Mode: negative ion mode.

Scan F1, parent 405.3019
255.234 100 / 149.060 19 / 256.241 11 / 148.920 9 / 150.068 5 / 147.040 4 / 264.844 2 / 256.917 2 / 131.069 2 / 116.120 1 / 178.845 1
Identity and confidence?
Fragments: 255.234 C16H31O2-, 149.060 C9H9O2-. Ion C25H41O4-, likely [M-H]- of C25H42O4; structure open. Estimated probability 0.98. Observed at 3.1 min. Energy setting: 20.
Chance of each structure for C25H42O4 [M-H]-: 3-(3,4-dihydroxyphenyl)propyl hexadecanoate, CCCCCCCCCCCCCCCC(=O)OCCCc1ccc(O)c(O)c1 (7%); 3-(2,3-dihydroxyphenyl)propyl hexadecanoate, CCCCCCCCCCCCCCCC(=O)OCCCc1cccc(O)c1O (5%); other (88%)

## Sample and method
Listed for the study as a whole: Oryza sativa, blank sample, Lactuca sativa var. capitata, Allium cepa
Acquired on: Waters Xevo G2 Q-Tof
Sample: tissue: leaf, stem; organism: Arctium lappa; growth med: soil (promix and vermiculite); cultivar: Ooura futogobou
Data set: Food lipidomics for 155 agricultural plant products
